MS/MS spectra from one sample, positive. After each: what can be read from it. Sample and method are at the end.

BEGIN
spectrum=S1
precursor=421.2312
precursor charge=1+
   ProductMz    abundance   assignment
     141.088            5 C6H14NaO2+
     146.981           63 C2H5NaO4P+
     164.992            5 C2H7NaO5P+
     203.044           20 C6H13NaO4P+
     221.054           52 C6H15NaO5P+
     247.061            3
     321.142           93 C12H27NaO6P+
     322.148           17
     419.331            4
     421.231          100  precursor
END
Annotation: C18H39NaO7P+; most likely C18H39O7P as [M+Na]+. No structure assigned. Likely class: Organic phosphoric acids and derivatives. Estimated probability 0.97. RT 507 s.
Possible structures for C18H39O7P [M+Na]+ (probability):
  Tri(butoxyethyl)phosphate, CCCCOCCOP(=O)(OCCOCCCC)OCCOCCCC 0.17
  other 0.83

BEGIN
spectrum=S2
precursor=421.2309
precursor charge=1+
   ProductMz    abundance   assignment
     141.089            7 C6H14NaO2+
     146.981           70 C2H5NaO4P+
     203.044           19 C6H13NaO4P+
     221.055           55 C6H15NaO5P+
     222.057            6
     223.060            3
     247.064            3
     321.142           88 C12H27NaO6P+
     322.145           15
     421.232          100  precursor
END
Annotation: C18H39NaO7P+; most likely C18H39O7P as [M+Na]+. No structure assigned. Likely class: Organic phosphoric acids and derivatives. Estimated probability 0.97. RT 508 s.
Possible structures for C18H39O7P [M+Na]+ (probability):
  Tri(butoxyethyl)phosphate, CCCCOCCOP(=O)(OCCOCCCC)OCCOCCCC 0.17
  other 0.83

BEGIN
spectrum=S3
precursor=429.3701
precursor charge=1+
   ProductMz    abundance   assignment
     135.076            7
     149.097           12   C10H13O+
     163.110           14   C11H15O+
     165.091          100  C10H13O2+
     166.093            8
     175.112            7   C12H15O+
     177.092           18
     191.104           23
     205.121           25  C13H17O2+
     429.373            8  precursor
END
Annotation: Ion formula C29H49O2+; adduct and structure open. Likely class: Prenol lipids. Estimated probability 0.99. RT 532 s.
Possible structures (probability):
  Cc1c(C)c2c(c(C)c1O)C=CC(C)(CCCC(C)CCCC(C)CCCC(C)C)O2 as [M+H]+ 0.12
  Tocopherylquinone, CC1=C(C)C(=O)C(CCC(C)(O)CCCC(C)CCCC(C)CCCC(C)C)=C(C)C1=O as [M+H-H2O]+ 0.09
  Cc1c(C)c2c(c(C)c1O)CCC(C)(CCCC(C)CCCC(C)CCCC(C)(C)O)O2 as [M+H-H2O]+ 0.04
  13-hydroxy-alpha-tocopherol, Cc1c(C)c2c(c(C)c1O)CCC(C)(CCCC(C)CCCC(C)CCCC(C)CO)O2 as [M+H-H2O]+ 0.03
  other 0.72

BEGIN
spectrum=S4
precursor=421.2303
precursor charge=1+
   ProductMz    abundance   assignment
     141.088            4 C6H14NaO2+
     146.980           61 C2H5NaO4P+
     167.995            4
     201.165            3
     203.045           18
     221.054           54 C6H15NaO5P+
     222.060            7
     321.143           96 C12H27NaO6P+
     322.145            9
     421.231          100  precursor
END
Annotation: C18H39NaO7P+; most likely C18H39O7P as [M+Na]+. No structure assigned. Estimated probability 0.98. RT 539 s.
Possible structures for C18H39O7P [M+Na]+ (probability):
  Tri(butoxyethyl)phosphate, CCCCOCCOP(=O)(OCCOCCCC)OCCOCCCC 0.17
  other 0.83

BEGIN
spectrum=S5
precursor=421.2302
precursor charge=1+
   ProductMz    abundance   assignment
     141.090            6
     146.981           63 C2H5NaO4P+
     164.991            5 C2H7NaO5P+
     167.995            6
     201.165            4    C15H21+
     203.042           17 C6H13NaO4P+
     221.054           57 C6H15NaO5P+
     321.141           84 C12H27NaO6P+
     322.145           11
     421.231          100  precursor
END
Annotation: C18H39NaO7P+; most likely C18H39O7P as [M+Na]+. No structure assigned. Likely class: Organic phosphoric acids and derivatives. Estimated probability 0.98. RT 540 s.
Possible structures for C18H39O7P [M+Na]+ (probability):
  Tri(butoxyethyl)phosphate, CCCCOCCOP(=O)(OCCOCCCC)OCCOCCCC 0.17
  other 0.83

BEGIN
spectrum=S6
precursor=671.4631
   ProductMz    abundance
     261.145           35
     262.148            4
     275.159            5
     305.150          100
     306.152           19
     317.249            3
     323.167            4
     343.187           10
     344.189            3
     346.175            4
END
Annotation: Unknown. RT 565 s.

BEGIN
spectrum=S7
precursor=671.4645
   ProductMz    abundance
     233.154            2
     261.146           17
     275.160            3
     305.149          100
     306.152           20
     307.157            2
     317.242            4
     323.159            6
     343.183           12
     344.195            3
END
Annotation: No confident match or formula. RT 566 s.

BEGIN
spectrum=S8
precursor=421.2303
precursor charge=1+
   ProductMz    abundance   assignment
     141.089            7 C6H14NaO2+
     146.981           62 C2H5NaO4P+
     203.042           17 C6H13NaO4P+
     221.054           53 C6H15NaO5P+
     222.057            4
     321.142           82 C12H27NaO6P+
     322.146           11
     340.356           26
     341.360            5
     421.230          100  precursor
END
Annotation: C18H39NaO7P+; most likely C18H39O7P as [M+Na]+. No structure assigned. Likely class: Organic phosphoric acids and derivatives. Estimated probability 0.97. RT 573 s.
Possible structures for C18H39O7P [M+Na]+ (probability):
  Tri(butoxyethyl)phosphate, CCCCOCCOP(=O)(OCCOCCCC)OCCOCCCC 0.17
  other 0.83

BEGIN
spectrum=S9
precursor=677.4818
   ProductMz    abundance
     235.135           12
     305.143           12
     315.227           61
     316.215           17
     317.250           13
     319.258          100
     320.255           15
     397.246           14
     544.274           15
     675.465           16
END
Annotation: No annotation. RT 575 s.

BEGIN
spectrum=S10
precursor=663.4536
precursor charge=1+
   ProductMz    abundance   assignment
     311.297            8
     383.137           11 C22H24O4P+
     439.201           30 C26H32O4P+
     440.208           12
     495.264          100 C30H40O4P+
     496.272           31
     551.328           49 C34H48O4P+
     552.335           15
     607.385           17
     608.391            7
END
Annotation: [M+H]+, C42H63O4P, CC(C)(C)c1ccc(OP(=O)(Oc2ccc(C(C)(C)C)cc2C(C)(C)C)Oc2ccc(C(C)(C)C)cc2C(C)(C)C)c(C(C)(C)C)c1, Tris(2,4-di-tert-butylphenyl)phosphate [level 2]. (Organic acids and derivatives / Organic phosphoric acids and derivatives). RT 592 s.

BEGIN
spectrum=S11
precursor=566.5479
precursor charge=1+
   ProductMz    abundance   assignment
     158.966            4
     226.953            7
     252.267           14   C17H34N+
     253.274            3
     264.266          100   C18H34N+
     265.271           22
     266.275            3
     282.278           17  C18H36NO+
     283.283            3
     284.294            3
END
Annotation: Lipid: Cer 18:1;O2/18:0 (C36H71NO3, [M+H]+). RT 596 s.

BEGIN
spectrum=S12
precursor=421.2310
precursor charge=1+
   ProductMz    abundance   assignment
     120.967            4   C2H2O4P+
     146.981           65 C2H5NaO4P+
     164.991            4 C2H7NaO5P+
     203.044           21 C6H13NaO4P+
     221.054           62 C6H15NaO5P+
     222.058            4
     321.143           88 C12H27NaO6P+
     322.147           11
     323.143            3
     421.230          100  precursor
END
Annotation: C18H39NaO7P+; most likely C18H39O7P as [M+Na]+. No structure assigned. Likely class: Organic phosphoric acids and derivatives. Estimated probability 0.99. RT 604 s.
Possible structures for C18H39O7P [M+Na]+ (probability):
  Tri(butoxyethyl)phosphate, CCCCOCCOP(=O)(OCCOCCCC)OCCOCCCC 0.17
  other 0.83

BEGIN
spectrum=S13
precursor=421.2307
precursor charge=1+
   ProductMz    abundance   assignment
     141.091            4   C8H13O2+
     146.982           69 C2H5NaO4P+
     164.994            4
     203.044           18 C6H13NaO4P+
     221.054           56 C6H15NaO5P+
     222.055            4
     247.071            3
     321.142          100 C12H27NaO6P+
     322.146           11
     421.230           96  precursor
END
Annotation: C18H39NaO7P+; most likely C18H39O7P as [M+Na]+. No structure assigned. Likely class: Organic phosphoric acids and derivatives. Estimated probability 0.99. RT 605 s.
Possible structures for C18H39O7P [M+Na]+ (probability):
  Tri(butoxyethyl)phosphate, CCCCOCCOP(=O)(OCCOCCCC)OCCOCCCC 0.17
  other 0.83

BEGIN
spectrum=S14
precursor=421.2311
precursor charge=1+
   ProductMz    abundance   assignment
     120.964            3
     141.090            7   C8H13O2+
     146.982           65 C2H5NaO4P+
     149.018            3
     164.992            3
     203.044           20 C6H13NaO4P+
     221.054           62 C6H15NaO5P+
     321.142          100 C12H27NaO6P+
     322.147           11
     421.230           99  precursor
END
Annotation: Ion formula C18H39NaO7P+; adduct and structure open. Likely class: Organic phosphoric acids and derivatives. Estimated probability 1.00. RT 637 s.

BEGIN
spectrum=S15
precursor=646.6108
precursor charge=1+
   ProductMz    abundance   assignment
     252.265           11
     253.267            5
     262.251            9   C18H32N+
     264.199            2
     264.267          100   C18H34N+
     265.273           20
     282.276           12  C18H36NO+
     283.284            5
     628.595            3
     643.588            4
END
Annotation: Cer 18:1;O2/24:2, C42H79NO3, [M+H]+; ceramide by its class-specific fragments. RT 641 s.

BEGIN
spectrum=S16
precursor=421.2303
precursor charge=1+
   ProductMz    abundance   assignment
     141.090            6
     146.949            3
     146.982           78 C2H5NaO4P+
     164.994            4
     203.045           21
     221.055           61 C6H15NaO5P+
     222.059            4
     321.141          100 C12H27NaO6P+
     322.151           12
     421.228           97  precursor
END
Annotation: C18H39NaO7P+; most likely C18H39O7P as [M+Na]+. No structure assigned. Likely class: Organic phosphoric acids and derivatives. Estimated probability 0.99. RT 670 s.
Possible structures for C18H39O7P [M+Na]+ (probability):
  Tri(butoxyethyl)phosphate, CCCCOCCOP(=O)(OCCOCCCC)OCCOCCCC 0.17
  other 0.83

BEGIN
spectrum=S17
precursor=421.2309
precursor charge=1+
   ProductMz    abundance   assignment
     141.086            5
     146.946            4
     146.982           66 C2H5NaO4P+
     203.042           17 C6H13NaO4P+
     221.055           68
     222.060            4
     321.141           98 C12H27NaO6P+
     322.145           10
     323.142            3
     421.230          100  precursor
END
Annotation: Ion formula C18H39NaO7P+; adduct and structure open. Estimated probability 1.00. RT 671 s.

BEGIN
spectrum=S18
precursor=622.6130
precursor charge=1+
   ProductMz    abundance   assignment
     250.250           12
     252.265           14
     264.266          100   C18H34N+
     265.273           25
     266.274            5
     282.279           19  C18H36NO+
     421.232            6
     539.993            5
     540.009            5
     558.016            4
END
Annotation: Head-group and chain ions give ceramide: Cer 18:1;O2/22:0, C40H79NO3, [M+H]+. RT 693 s.

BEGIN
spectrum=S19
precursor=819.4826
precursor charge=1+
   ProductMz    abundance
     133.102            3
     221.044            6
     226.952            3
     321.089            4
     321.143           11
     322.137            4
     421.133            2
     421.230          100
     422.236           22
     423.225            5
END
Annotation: Ion formula C36H78NaO14P2+; adduct and structure open. Estimated probability 0.97. RT 699 s.
Possible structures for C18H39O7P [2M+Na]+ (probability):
  Tri(butoxyethyl)phosphate, CCCCOCCOP(=O)(OCCOCCCC)OCCOCCCC 0.30
  other 0.70

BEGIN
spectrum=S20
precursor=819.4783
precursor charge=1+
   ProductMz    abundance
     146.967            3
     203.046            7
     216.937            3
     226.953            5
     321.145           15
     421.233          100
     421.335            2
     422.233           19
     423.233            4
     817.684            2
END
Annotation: Ion formula C36H78NaO14P2+; adduct and structure open. Likely class: Organic phosphoric acids and derivatives. Estimated probability 0.99. RT 701 s.

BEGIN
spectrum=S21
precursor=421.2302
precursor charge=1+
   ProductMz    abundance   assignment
     120.968            4   C2H2O4P+
     141.088            6 C6H14NaO2+
     146.981           71 C2H5NaO4P+
     164.985            3
     203.045           17
     221.055           61 C6H15NaO5P+
     222.064            4
     321.142           91 C12H27NaO6P+
     322.144           14
     421.230          100  precursor
END
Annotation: Ion formula C18H39NaO7P+; adduct and structure open. Likely class: Organic phosphoric acids and derivatives. Estimated probability 1.00. RT 704 s.

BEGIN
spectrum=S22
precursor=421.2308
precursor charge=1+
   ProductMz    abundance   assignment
     146.982           57 C2H5NaO4P+
     150.980            8
     203.045           13
     221.057           57
     313.208            9
     321.141           88 C12H27NaO6P+
     322.146           14
     331.211           13
     335.162           11
     421.232          100  precursor
END
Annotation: Level 3: C18H39O7P | [M+Na]+ | Tri(butoxyethyl)phosphate or isomer | CCCCOCCOP(=O)(OCCOCCCC)OCCOCCCC. RT 757 s.

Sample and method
Source given for the study: animalia
MS platform: maXis
Preparation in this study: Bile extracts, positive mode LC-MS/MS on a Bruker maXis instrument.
Method: positive mode LC-MS/MS, maXis
Material: bile
Dataset: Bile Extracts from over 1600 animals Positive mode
Keywords: Bile Acids, Animals, Bile Salts
Repository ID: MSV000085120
